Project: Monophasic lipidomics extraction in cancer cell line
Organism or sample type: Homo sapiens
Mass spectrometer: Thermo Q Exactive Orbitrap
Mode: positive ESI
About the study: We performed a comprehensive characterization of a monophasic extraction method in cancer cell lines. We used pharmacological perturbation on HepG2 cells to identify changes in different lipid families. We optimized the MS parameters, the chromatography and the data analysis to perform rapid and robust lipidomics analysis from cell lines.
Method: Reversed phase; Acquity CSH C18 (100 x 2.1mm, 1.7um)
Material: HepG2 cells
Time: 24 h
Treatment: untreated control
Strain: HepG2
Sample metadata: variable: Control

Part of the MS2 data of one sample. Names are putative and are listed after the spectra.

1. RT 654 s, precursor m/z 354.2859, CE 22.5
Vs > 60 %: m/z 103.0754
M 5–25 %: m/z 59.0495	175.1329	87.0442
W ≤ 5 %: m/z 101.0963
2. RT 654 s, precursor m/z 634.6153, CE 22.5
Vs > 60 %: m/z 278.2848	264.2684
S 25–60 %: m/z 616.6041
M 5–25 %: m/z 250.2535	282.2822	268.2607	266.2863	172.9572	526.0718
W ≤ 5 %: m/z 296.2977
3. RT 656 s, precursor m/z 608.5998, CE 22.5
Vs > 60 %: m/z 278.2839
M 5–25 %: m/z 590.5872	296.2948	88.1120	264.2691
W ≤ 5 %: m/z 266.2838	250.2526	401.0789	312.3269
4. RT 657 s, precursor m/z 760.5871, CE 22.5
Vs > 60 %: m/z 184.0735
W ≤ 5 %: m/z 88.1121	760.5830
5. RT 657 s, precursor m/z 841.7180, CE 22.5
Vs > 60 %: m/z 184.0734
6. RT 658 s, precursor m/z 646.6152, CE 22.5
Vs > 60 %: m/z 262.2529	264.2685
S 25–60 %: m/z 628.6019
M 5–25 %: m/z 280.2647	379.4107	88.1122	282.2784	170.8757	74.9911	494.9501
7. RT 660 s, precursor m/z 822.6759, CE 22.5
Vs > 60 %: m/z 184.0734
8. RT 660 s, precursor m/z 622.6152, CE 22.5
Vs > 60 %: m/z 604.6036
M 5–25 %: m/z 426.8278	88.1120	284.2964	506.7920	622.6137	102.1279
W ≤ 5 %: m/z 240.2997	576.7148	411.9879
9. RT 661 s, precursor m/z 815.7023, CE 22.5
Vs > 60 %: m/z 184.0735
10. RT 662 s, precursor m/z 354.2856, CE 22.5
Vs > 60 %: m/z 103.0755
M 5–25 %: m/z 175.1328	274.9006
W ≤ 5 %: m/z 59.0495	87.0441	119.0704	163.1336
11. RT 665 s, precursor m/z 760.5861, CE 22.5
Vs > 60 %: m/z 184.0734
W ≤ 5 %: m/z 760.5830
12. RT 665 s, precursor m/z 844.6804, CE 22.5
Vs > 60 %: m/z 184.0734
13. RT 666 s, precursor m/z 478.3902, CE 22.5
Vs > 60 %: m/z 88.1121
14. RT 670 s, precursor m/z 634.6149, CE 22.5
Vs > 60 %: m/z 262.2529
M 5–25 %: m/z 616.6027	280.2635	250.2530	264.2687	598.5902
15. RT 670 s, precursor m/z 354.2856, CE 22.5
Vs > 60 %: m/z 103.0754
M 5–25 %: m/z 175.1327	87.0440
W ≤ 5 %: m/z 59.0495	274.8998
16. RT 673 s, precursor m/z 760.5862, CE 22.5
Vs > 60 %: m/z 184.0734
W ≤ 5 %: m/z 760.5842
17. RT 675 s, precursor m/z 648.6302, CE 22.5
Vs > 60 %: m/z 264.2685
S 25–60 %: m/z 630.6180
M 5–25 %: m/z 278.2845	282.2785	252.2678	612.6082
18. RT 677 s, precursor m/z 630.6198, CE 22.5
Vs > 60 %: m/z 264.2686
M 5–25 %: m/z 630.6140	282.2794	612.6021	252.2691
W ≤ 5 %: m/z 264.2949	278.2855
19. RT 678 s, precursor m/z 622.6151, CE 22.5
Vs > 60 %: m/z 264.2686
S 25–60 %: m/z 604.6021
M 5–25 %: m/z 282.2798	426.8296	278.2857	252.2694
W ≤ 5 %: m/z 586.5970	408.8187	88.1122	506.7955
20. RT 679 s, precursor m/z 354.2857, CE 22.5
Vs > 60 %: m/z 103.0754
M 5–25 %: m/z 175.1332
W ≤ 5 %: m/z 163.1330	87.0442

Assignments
1 (354.2859): Likely formula C17H36O6 ([M+NH4]+, ion C17H40NO6+).
Fragment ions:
  m/z 175.1329 C9H19O3+ (loss of C8H21NO3)
  m/z 103.0754 C5H11O2+
  m/z 101.0963 C6H13O+
  m/z 87.0442 C4H7O2+
  m/z 59.0495 C3H7O+
Candidates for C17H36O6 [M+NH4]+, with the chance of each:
  CCCCOCCOCCOCOCCOCCOCCCC 24%
  other 76%
2 (634.6153): Composition C41H80NO3+; not identified further.
Fragment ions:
  m/z 616.6041 C41H78NO2+ (loss of H2O)
  m/z 278.2848 C19H36N+
  m/z 264.2684 C18H34N+
  m/z 250.2535 C17H32N+
3 (608.5998): Likely formula C39H77NO3 ([M+H]+, ion C39H78NO3+). Class: Sphingolipids. Estimated probability 0.98.
Fragment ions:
  m/z 590.5872 C39H76NO2+ (loss of H2O)
  m/z 296.2948 C19H38NO+
  m/z 278.2839 C19H36N+
  m/z 264.2691 C18H34N+
  m/z 88.1120 C5H14N+
4 (760.5871): PC 34:1, C42H82NO8P, [M+H]+; phosphatidylcholine by its class-specific fragments.
Fragment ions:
  m/z 760.5830 precursor
  m/z 184.0735 C5H15NO4P+
5 (841.7180): SM 44:2;O2, C49H97N2O6P, [M+H]+; sphingomyelin by its class-specific fragments. Only the total of carbons and double bonds is known.
Fragment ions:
  m/z 184.0734 C5H15NO4P+
6 (646.6152): Level 3: Cer 42:3;O2 | C42H79NO3 | [M+H]+.
Fragment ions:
  m/z 628.6019 C42H78NO2+ (loss of H2O)
  m/z 282.2784 C18H36NO+
  m/z 280.2647 C18H34NO+
  m/z 264.2685 C18H34N+
  m/z 262.2529 C18H32N+
  m/z 88.1122 C5H14N+
7 (822.6759): Unassigned.
8 (622.6152): [M+H]+ of Cer 40:1;O2, C40H79NO3. Estimated probability 0.91.
Fragment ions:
  m/z 622.6137 precursor
  m/z 604.6036 C40H78NO2+ (loss of H2O)
  m/z 284.2964 C18H38NO+
  m/z 102.1279 C6H16N+
  m/z 88.1120 C5H14N+
9 (815.7023): Level 3: SM 42:1;O2 | C47H95N2O6P | [M+H]+. Only the total of carbons and double bonds is known.
Fragment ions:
  m/z 184.0735 C5H15NO4P+
10 (354.2856): Likely formula C17H36O6 ([M+NH4]+, ion C17H40NO6+). Class: Organooxygen compounds.
Fragment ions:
  m/z 175.1328 C9H19O3+ (loss of C8H21NO3)
  m/z 163.1336 C8H19O3+ (loss of C9H21NO3)
  m/z 119.0704 C5H11O3+
  m/z 103.0755 C5H11O2+
  m/z 87.0441 C4H7O2+
  m/z 59.0495 C3H7O+
Candidates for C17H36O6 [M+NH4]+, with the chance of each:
  CCCCOCCOCCOCOCCOCCOCCCC 24%
  other 76%
11 (760.5861): Lipid: PC 34:1 (C42H82NO8P, [M+H]+). Only the total of carbons and double bonds is known.
Fragment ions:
  m/z 760.5830 precursor
  m/z 184.0734 C5H15NO4P+
12 (844.6804): Level 3: PC 40:1 | C48H94NO8P | [M+H]+.
Fragment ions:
  m/z 184.0734 C5H15NO4P+
13 (478.3902): Composition C29H52NO4+; not identified further.
Fragment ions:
  m/z 88.1121 C5H14N+
14 (634.6149): Likely formula C41H79NO3 ([M+H]+, ion C41H80NO3+). Class: Fatty Acyls. Estimated probability 0.96.
Fragment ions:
  m/z 616.6027 C41H78NO2+ (loss of H2O)
  m/z 598.5902 C41H76NO+ (loss of 2 H2O)
  m/z 280.2635 C18H34NO+
  m/z 264.2687 C18H34N+
  m/z 262.2529 C18H32N+
  m/z 250.2530 C17H32N+
15 (354.2856): Likely formula C17H36O6 ([M+NH4]+, ion C17H40NO6+). Estimated probability 0.92.
Fragment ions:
  m/z 175.1327 C9H19O3+ (loss of C8H21NO3)
  m/z 103.0754 C5H11O2+
  m/z 87.0440 C4H7O2+
  m/z 59.0495 C3H7O+
Candidates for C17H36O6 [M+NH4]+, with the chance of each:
  CCCCOCCOCCOCOCCOCCOCCCC 24%
  other 76%
16 (760.5862): [M+H]+ of PC 34:1, C42H82NO8P (rule-based lipid annotation). Only the total of carbons and double bonds is known.
Fragment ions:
  m/z 760.5842 precursor
  m/z 184.0734 C5H15NO4P+
17 (648.6302): Lipid: Cer 18:1;O2/24:1 (C42H81NO3, [M+H]+).
Fragment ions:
  m/z 630.6180 C42H80NO2+ (loss of H2O)
  m/z 612.6082 C42H78NO+ (loss of 2 H2O)
  m/z 282.2785 C18H36NO+
  m/z 278.2845 C19H36N+
  m/z 264.2685 C18H34N+
  m/z 252.2678 C17H34N+
18 (630.6198): Composition C42H80NO2+; not identified further. Estimated probability 1.00.
Fragment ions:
  m/z 630.6140 precursor
  m/z 282.2794 C18H36NO+
  m/z 278.2855 C19H36N+
  m/z 264.2686 C18H34N+
  m/z 252.2691 C17H34N+
19 (622.6151): Lipid: Cer 18:1;O2/22:0 (C40H79NO3, [M+H]+).
Fragment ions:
  m/z 604.6021 C40H78NO2+ (loss of H2O)
  m/z 282.2798 C18H36NO+
  m/z 278.2857 C19H36N+
  m/z 264.2686 C18H34N+
  m/z 252.2694 C17H34N+
  m/z 88.1122 C5H14N+
20 (354.2857): Likely formula C17H36O6 ([M+NH4]+, ion C17H40NO6+).
Fragment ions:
  m/z 175.1332 C9H19O3+ (loss of C8H21NO3)
  m/z 163.1330 C8H19O3+ (loss of C9H21NO3)
  m/z 103.0754 C5H11O2+
  m/z 87.0442 C4H7O2+
Candidates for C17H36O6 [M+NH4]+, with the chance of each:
  CCCCOCCOCCOCOCCOCCOCCCC 24%
  other 76%
